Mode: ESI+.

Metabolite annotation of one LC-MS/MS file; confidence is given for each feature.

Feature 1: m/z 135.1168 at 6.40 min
66.064 99
66.067 98
68.050 194
79.054 264 C6H7+ loss of C4H8
91.054 644 C7H7+ loss of C3H8
93.070 471 C7H9+ loss of C3H6
95.060 292
95.866 134
96.068 171
97.103 127
107.086 999 C8H11+ loss of C2H4
108.089 216
109.076 140
119.086 152 C9H11+ loss of CH4
135.117 843 precursor
Result: Ion formula C10H15+; adduct and structure open. Possibly formed in the source.

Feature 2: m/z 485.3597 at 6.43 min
53.928 43
57.070 21 C4H9+
58.044 19
64.978 23
79.901 19
89.060 20
91.054 30 C7H7+
111.081 33 C7H11O+
133.101 303 C10H13+
134.105 45
179.981 25
208.097 21
261.934 23
321.276 128 C19H38NaO2+
322.280 30
345.236 26
483.493 20
485.360 999 precursor
Result: C29H50NaO4+; most likely C29H50O4 as [M+Na]+. No structure assigned. This ion alone may not settle the call.

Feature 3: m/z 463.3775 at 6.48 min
81.070 59 C6H9+
91.057 40
149.096 161 C10H13O+
165.091 999 C10H13O2+
166.094 99
167.056 42
205.123 280 C13H17O2+
206.126 44
223.064 62
225.043 62
299.062 118
299.195 72
Result: C29H51O4+; most likely C29H50O4 as [M+H]+. No structure assigned.
Chance of each structure for C29H50O4 [M+H]+: Cc1c(C)c2c(c(C)c1O)CCC(C)(CCCC(C)CCCC(C)(O)CCCC(C)(C)O)O2 (30%); Cc1c(C)c2c(c(C)c1O)CCC(C)(CCCC(C)CC(O)CC(C)CCCC(C)(C)O)O2 (8%); Cc1c(C)c2c(c(C)c1O)CC(OO)C(C)(CCCC(C)CCCC(C)CCCC(C)C)O2 (4%); none of these (58%)

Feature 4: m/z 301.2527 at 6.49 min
55.055 111 C4H7+
67.055 533 C5H7+
69.034 90 C4H5O+
69.070 203 C5H9+
79.054 211 C6H7+
81.034 821 C5H5O+
81.070 367 C6H9+
91.054 122 C7H7+
93.070 150 C7H9+
95.049 999 C6H7O+
95.086 282 C7H11+
105.070 105 C8H9+
107.049 268 C7H7O+
107.086 113 C8H11+
109.101 163 C8H13+
121.065 127 C8H9O+
121.101 145 C9H13+
135.117 89 C10H15+
Result: Ion formula C21H33O+; adduct and structure open.

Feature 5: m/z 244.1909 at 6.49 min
57.070 51 C4H9+
69.070 67 C5H9+
81.070 108 C6H9+
83.086 102 C6H11+
95.086 105 C7H11+
97.101 70 C7H13+
107.086 68 C8H11+
107.967 110
121.101 87 C9H13+
162.907 64
163.148 162 C12H19+ loss of CH7NO3
169.086 68
173.133 53 C13H17+ loss of H9NO3
180.175 257 C12H22N+ loss of CH2O2 + H2O
181.159 53 C12H21O+ loss of CH5NO2
208.169 105 C13H22NO+ loss of 2 H2O
226.180 999 C13H24NO2+ loss of H2O
227.183 172
Result: C13H26NO3+; most likely C13H25NO3 as [M+H]+. No structure assigned.
Chance of each structure for C13H25NO3 [M+H]+: 13-amino-13-oxotridecanoic acid, NC(=O)CCCCCCCCCCCC(=O)O (in silico) (21%); none of these (79%)

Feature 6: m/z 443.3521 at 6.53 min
57.070 85 C4H9+
69.070 189 C5H9+
81.070 153 C6H9+
83.086 116 C6H11+
90.977 65
95.086 172 C7H11+
97.101 102 C7H13+
109.101 144 C8H13+
123.117 101 C9H15+
137.133 54 C10H17+
139.076 86 C8H11O2+
149.096 146 C10H13O+
165.091 999 C10H13O2+
177.091 61 C11H13O2+
179.071 201 C10H11O3+
191.107 63 C12H15O2+
203.107 57 C13H15O2+
205.123 96 C13H17O2+
Result: Ion formula C29H47O3+; adduct and structure open. Likely class: Prenol lipids.

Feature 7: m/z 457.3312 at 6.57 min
81.070 87 C6H9+
95.086 142 C7H11+
107.086 99 C8H11+
109.102 164 C8H13+
121.101 59 C9H13+
123.117 60 C9H15+
135.117 74 C10H15+
149.097 136 C10H13O+
161.133 71 C12H17+
163.149 97 C12H19+
165.091 999 C10H13O2+
177.091 102 C11H13O2+
184.890 148
203.108 190 C13H15O2+
205.122 254 C13H17O2+
217.122 58 C14H17O2+
252.877 102
439.318 59
Result: Ion formula C29H45O4+; adduct and structure open.

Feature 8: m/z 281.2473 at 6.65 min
55.055 298 C4H7+
57.070 401 C4H9+
69.070 999 C5H9+
81.070 555 C6H9+
83.086 835 C6H11+
95.086 534 C7H11+
97.101 782 C7H13+
107.086 246 C8H11+
109.101 366 C8H13+
111.117 418 C8H15+
119.086 278 C9H11+
121.101 228 C9H13+
133.102 326 C10H13+
135.117 255 C10H15+
147.117 301 C11H15+
149.133 252 C11H17+
245.227 425 C18H29+ loss of 2 H2O
263.237 378 C18H31O+ loss of H2O
Result: Ion formula C18H33O2+; adduct and structure open. Likely class: Fatty Acyls.

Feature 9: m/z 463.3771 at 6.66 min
81.070 45 C6H9+
95.086 45 C7H11+
149.096 115 C10H13O+
165.091 999 C10H13O2+
166.094 151
205.123 62 C13H17O2+
Result: Ion formula C29H51O4+; adduct and structure open.

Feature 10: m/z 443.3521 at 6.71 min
69.070 109 C5H9+
81.070 140 C6H9+
83.086 52 C6H11+
86.097 45
95.086 127 C7H11+
107.086 58 C8H11+
109.101 110 C8H13+
121.102 47 C9H13+
123.117 75 C9H15+
135.117 56 C10H15+
137.133 44 C10H17+
149.096 999 C10H13O+
150.100 121
165.091 805 C10H13O2+
166.095 47
205.123 80 C13H17O2+
Result: Ion formula C29H47O3+; adduct and structure open.

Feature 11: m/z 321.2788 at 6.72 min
67.055 712 C5H7+
69.070 547 C5H9+
79.054 327 C6H7+
81.070 971 C6H9+
83.086 466 C6H11+
87.044 380 C4H7O2+
91.054 266 C7H7+
93.070 538 C7H9+
95.086 999 C7H11+
107.086 377 C8H11+
109.101 638 C8H13+
113.060 517 C6H9O2+
121.101 505 C9H13+
133.102 310 C10H13+
135.117 377 C10H15+
184.889 650
277.216 439 C18H29O2+ loss of C3H8
321.279 478 precursor
Result: Ion formula C21H37O2+; adduct and structure open.

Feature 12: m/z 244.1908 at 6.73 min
69.070 60 C5H9+
81.070 153 C6H9+
83.086 174 C6H11+
93.070 69 C7H9+
95.086 137 C7H11+
97.101 75 C7H13+
107.086 81 C8H11+
107.967 176
121.101 130 C9H13+
135.117 67 C10H15+
163.148 184 C12H19+ loss of CH7NO3
173.133 64 C13H17+ loss of H9NO3
180.175 322 C12H22N+ loss of CH2O2 + H2O
181.159 101 C12H21O+ loss of CH5NO2
198.186 68 C12H24NO+ loss of CH2O2
208.170 90 C13H22NO+ loss of 2 H2O
226.180 999 C13H24NO2+ loss of H2O
227.184 171
Result: C13H26NO3+; most likely C13H25NO3 as [M+H]+. No structure assigned. Likely class: Fatty Acyls.
Chance of each structure for C13H25NO3 [M+H]+: 13-amino-13-oxotridecanoic acid, NC(=O)CCCCCCCCCCCC(=O)O (in silico) (21%); none of these (79%)

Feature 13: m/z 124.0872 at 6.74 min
54.034 5 C3H4N+ loss of C3H6N2
56.050 8 C3H6N+ loss of C3H4N2
68.050 7 C4H6N+ loss of C2H4N2
81.045 26 C4H5N2+ loss of C2H5N
82.053 35
83.061 118 C4H7N2+ loss of C2H3N
84.045 79
95.060 5 C5H7N2+ loss of CH3N
96.068 7
97.076 8 C5H9N2+ loss of HCN
107.061 27 C6H7N2+ loss of NH3
124.087 999 precursor
Result: Ion formula C6H10N3+; adduct and structure open.

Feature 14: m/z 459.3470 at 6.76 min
57.070 48 C4H9+
69.070 56 C5H9+
81.070 95 C6H9+
83.086 52 C6H11+
95.086 100 C7H11+
109.101 56 C8H13+
119.086 90 C9H11+
149.096 186 C10H13O+
163.112 53 C11H15O+
165.091 999 C10H13O2+
166.094 102
177.091 79 C11H13O2+
191.107 79 C12H15O2+
199.112 53 C14H15O+
203.107 56 C13H15O2+
205.123 147 C13H17O2+
413.343 48 C28H45O2+ loss of CH2O2
441.337 117 C29H45O3+ loss of H2O
Result: Ion formula C29H47O4+; adduct and structure open.

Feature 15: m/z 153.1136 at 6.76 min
70.065 130 C4H8N+ loss of C3H5N3
71.061 120 C3H7N2+ loss of C4H6N2
72.081 143 C4H10N+ loss of C3H3N3
83.061 81 C4H7N2+ loss of C3H6N2
85.076 136 C4H9N2+ loss of C3H4N2
89.002 156
95.060 235 C5H7N2+ loss of C2H6N2
95.086 85
98.007 75
100.014 108
109.076 117 C6H9N2+ loss of CH4N2
110.071 238 C5H8N3+ loss of C2H5N
111.079 238
111.092 375 C6H11N2+ loss of CH2N2
112.087 999 C5H10N3+ loss of C2H3N
113.964 79
136.087 276 C7H10N3+ loss of NH3
153.114 861 precursor
Result: Ion formula C7H13N4+; adduct and structure open.

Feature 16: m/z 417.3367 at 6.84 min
69.070 153 C5H9+
95.086 63 C7H11+
97.065 81 C6H9O+
107.086 84
109.102 109 C8H13+
115.076 78 C6H11O2+
121.101 74 C9H13+
125.097 77 C8H13O+
147.117 103 C11H15+
149.024 69
159.117 88 C12H15+
161.133 93 C12H17+
173.133 63 C13H17+
255.211 577 C19H27+
256.215 109
273.221 999 C19H29O+
274.225 219
417.337 170 precursor
Result: Level 3: C27H44O3 | [M+H]+ | Tigogenin or isomer | CC1CCC2(OC1)OC1CC3C4CCC5CC(O)CCC5(C)C4CCC3(C)C1C2C

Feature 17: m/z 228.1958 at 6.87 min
55.055 201 C4H7+
67.055 301 C5H7+
69.070 215 C5H9+
81.070 416 C6H9+
83.086 410 C6H11+
93.070 115 C7H9+
95.086 999 C7H11+
97.101 293 C7H13+
109.101 629 C8H13+
111.081 122 C7H11O+
119.086 191 C9H11+
133.102 214 C10H13+ loss of C3H13NO2
147.117 148 C11H15+ loss of C2H11NO2
151.148 113 C11H19+ loss of C2H7NO2
175.148 739 C13H19+ loss of 2 H2O + NH3
176.152 123
193.159 289 C13H21O+ loss of H2O + NH3
228.196 140 precursor
Result: Ion formula C13H26NO2+; adduct and structure open. Likely class: Fatty Acyls.

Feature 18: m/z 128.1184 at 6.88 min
58.066 45 C3H8N+ loss of C3H6N2
59.061 201 C2H7N2+ loss of C4H7N
60.045 100
70.065 393 C4H8N+ loss of C2H6N2
83.061 77 C4H7N2+ loss of C2H7N
84.081 44 C5H10N+ loss of CH4N2
85.076 280 C4H9N2+ loss of C2H5N
86.060 62
87.092 41 C4H11N2+ loss of C2H3N
111.092 999 C6H11N2+ loss of NH3
112.095 73
128.118 116 precursor
Result: Ion formula C6H14N3+; adduct and structure open.
Chance of each structure for C6H13N3 [M+H]+: 2-(2-methyl-4,5-dihydroimidazol-1-yl)ethanamine, CC1=NCCN1CCN (10%); none of these (90%)

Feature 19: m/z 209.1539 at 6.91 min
59.037 506
67.055 414 C5H7+
69.070 247 C5H9+
72.045 193
81.070 999 C6H9+
90.977 395
93.070 347 C7H9+
95.086 947 C7H11+
97.065 204 C6H9O+
107.086 363 C8H11+
109.101 267 C8H13+
114.092 336
131.086 260 C10H11+ loss of C3H10O2
149.096 185 C10H13O+ loss of C3H8O
149.133 256 C11H17+ loss of C2H4O2
168.077 244
173.133 628 C13H17+ loss of 2 H2O
209.154 855 precursor
Result: Ion formula C13H21O2+; adduct and structure open.

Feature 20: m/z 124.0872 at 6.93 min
56.050 8 C3H6N+ loss of C3H4N2
59.061 5 C2H7N2+ loss of C4H3N
68.050 6 C4H6N+ loss of C2H4N2
81.045 35 C4H5N2+ loss of C2H5N
82.053 54
83.061 122 C4H7N2+ loss of C2H3N
84.045 62
96.068 9
97.076 9 C5H9N2+ loss of HCN
107.060 30 C6H7N2+ loss of NH3
124.087 999 precursor
Result: Ion formula C6H10N3+; adduct and structure open.

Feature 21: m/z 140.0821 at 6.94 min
58.029 105 C2H4NO+ loss of C4H6N2
59.061 89 C2H7N2+ loss of C4H3NO
70.065 63 C4H8N+ loss of C2H2N2O
71.061 72 C3H7N2+ loss of C3H3NO
74.097 426
95.060 64 C5H7N2+ loss of CH3NO
97.076 76 C5H9N2+ loss of HNCO
98.071 999 C4H8N3+ loss of C2H2O
98.097 112
99.055 189 C4H7N2O+ loss of C2H3N
99.075 51
99.092 79
100.051 59 C3H6N3O+ loss of C3H4
113.964 86
116.972 269
118.968 71
122.072 449 C6H8N3+ loss of H2O
140.082 425 precursor
Result: C6H10N3O+; most likely C6H9N3O as [M+H]+. No structure assigned.

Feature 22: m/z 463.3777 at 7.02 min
69.070 56 C5H9+
81.070 78 C6H9+
83.086 69 C6H11+
90.977 62
95.086 108 C7H11+
97.101 72 C7H13+
109.101 58 C8H13+
123.081 46 C8H11O+
149.096 999 C10H13O+
164.083 63
165.091 865 C10H13O2+
166.095 116
183.042 81
191.107 59 C12H15O2+
203.106 47 C13H15O2+
205.122 81 C13H17O2+
411.362 83
427.357 84 C29H47O2+ loss of 2 H2O
Result: C29H51O4+; most likely C29H50O4 as [M+H]+. No structure assigned.
Chance of each structure for C29H50O4 [M+H]+: Cc1c(C)c2c(c(C)c1O)CCC(C)(CCCC(C)CCCC(C)(O)CCCC(C)(C)O)O2 (30%); Cc1c(C)c2c(c(C)c1O)CCC(C)(CCCC(C)CC(O)CC(C)CCCC(C)(C)O)O2 (8%); Cc1c(C)c2c(c(C)c1O)CC(OO)C(C)(CCCC(C)CCCC(C)CCCC(C)C)O2 (4%); none of these (58%)

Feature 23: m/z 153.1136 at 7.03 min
68.050 73 C4H6N+ loss of C3H7N3
69.045 66 C3H5N2+ loss of C4H8N2
70.065 280 C4H8N+ loss of C3H5N3
71.061 96 C3H7N2+ loss of C4H6N2
72.081 89 C4H10N+ loss of C3H3N3
83.060 83 C4H7N2+ loss of C3H6N2
85.076 117 C4H9N2+ loss of C3H4N2
95.060 252 C5H7N2+ loss of C2H6N2
97.076 77 C5H9N2+ loss of C2H4N2
109.076 83 C6H9N2+ loss of CH4N2
110.071 281 C5H8N3+ loss of C2H5N
111.079 348
111.092 384 C6H11N2+ loss of CH2N2
112.087 999 C5H10N3+ loss of C2H3N
113.107 89 C6H13N2+ loss of CN2
114.103 85 C5H12N3+ loss of C2HN
136.087 278 C7H10N3+ loss of NH3
153.114 651 precursor
Result: Ion formula C7H13N4+; adduct and structure open.

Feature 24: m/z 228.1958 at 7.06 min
55.055 187 C4H7+
67.055 305 C5H7+
69.070 233 C5H9+
81.070 448 C6H9+
83.086 430 C6H11+
93.070 134 C7H9+
95.086 999 C7H11+
96.089 88
97.065 94 C6H9O+
97.101 262 C7H13+
107.086 84 C8H11+
109.101 612 C8H13+
111.081 127 C7H11O+
119.086 183 C9H11+
133.101 200 C10H13+ loss of C3H13NO2
147.117 115 C11H15+ loss of C2H11NO2
175.148 543 C13H19+ loss of 2 H2O + NH3
193.159 203 C13H21O+ loss of H2O + NH3
Result: Ion formula C13H26NO2+; adduct and structure open.

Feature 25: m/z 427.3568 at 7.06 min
55.055 50 C4H7+
57.070 73 C4H9+
69.070 190 C5H9+
71.086 52 C5H11+
81.070 100 C6H9+
83.086 141 C6H11+
95.086 88 C7H11+
97.101 89 C7H13+
109.101 80 C8H13+
123.117 44 C9H15+
149.096 671 C10H13O+
165.091 999 C10H13O2+
166.095 96
189.128 54 C13H17O+
191.107 96 C12H15O2+
203.107 52 C13H15O2+
205.123 107 C13H17O2+
427.358 53 precursor
Result: Ion formula C29H47O2+; adduct and structure open.

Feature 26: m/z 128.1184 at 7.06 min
59.061 224 C2H7N2+ loss of C4H7N
60.045 121
70.065 492 C4H8N+ loss of C2H6N2
83.061 79 C4H7N2+ loss of C2H7N
84.081 44 C5H10N+ loss of CH4N2
85.076 337 C4H9N2+ loss of C2H5N
86.060 49
111.092 999 C6H11N2+ loss of NH3
112.095 88
128.118 141 precursor
Result: Ion formula C6H14N3+; adduct and structure open.
Chance of each structure for C6H13N3 [M+H]+: 2-(2-methyl-4,5-dihydroimidazol-1-yl)ethanamine, CC1=NCCN1CCN (10%); none of these (90%)

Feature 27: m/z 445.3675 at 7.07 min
55.055 60 C4H7+
57.070 72 C4H9+
69.070 150 C5H9+
71.086 59 C5H11+
81.070 81 C6H9+
83.086 137 C6H11+
95.086 65 C7H11+
97.101 81 C7H13+
109.101 50 C8H13+
111.117 45 C8H15+
149.096 189 C10H13O+
163.112 68 C11H15O+
165.091 999 C10H13O2+
166.094 130
177.091 65 C11H13O2+
191.107 75 C12H15O2+
203.107 50 C13H15O2+
205.123 112 C13H17O2+
Result: Ion formula C29H49O3+; adduct and structure open.

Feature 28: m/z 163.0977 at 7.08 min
54.034 345 C3H4N+
81.045 363 C4H5N2+ loss of C4H6N2
82.053 380
83.060 71 C4H7N2+ loss of C4H4N2
95.060 116 C5H7N2+ loss of C3H4N2
97.076 151 C5H9N2+ loss of C3H2N2
107.060 73 C6H7N2+ loss of C2H4N2
120.056 64 C6H6N3+ loss of C2H5N
121.064 105 C6H7N3+•
122.071 999 C6H8N3+ loss of C2H3N
123.067 84 C5H7N4+ loss of C3H4
123.075 80
123.079 452 C6H9N3+•
124.087 98 C6H10N3+ loss of C2HN
136.087 330 C7H10N3+ loss of HCN
140.082 129
148.087 94
163.098 812 precursor
Result: Ion formula C8H11N4+; adduct and structure open.

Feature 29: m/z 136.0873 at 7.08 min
54.034 88 C3H4N+ loss of C4H6N2
55.030 90 C2H3N2+ loss of C5H7N
55.042 138
56.050 88 C3H6N+ loss of C4H4N2
68.050 206 C4H6N+ loss of C3H4N2
69.045 97 C3H5N2+ loss of C4H5N
93.045 97 C5H5N2+ loss of C2H5N
94.053 93 C5H6N2+•
95.060 564 C5H7N2+ loss of C2H3N
96.056 336 C4H6N3+ loss of C3H4
96.068 279
107.086 89
108.068 73 C6H8N2+•
109.076 338 C6H9N2+ loss of HCN
110.071 110 C5H8N3+ loss of C2H2
111.055 355
134.072 144
136.087 999 precursor
Result: Ion formula C7H10N3+; adduct and structure open.
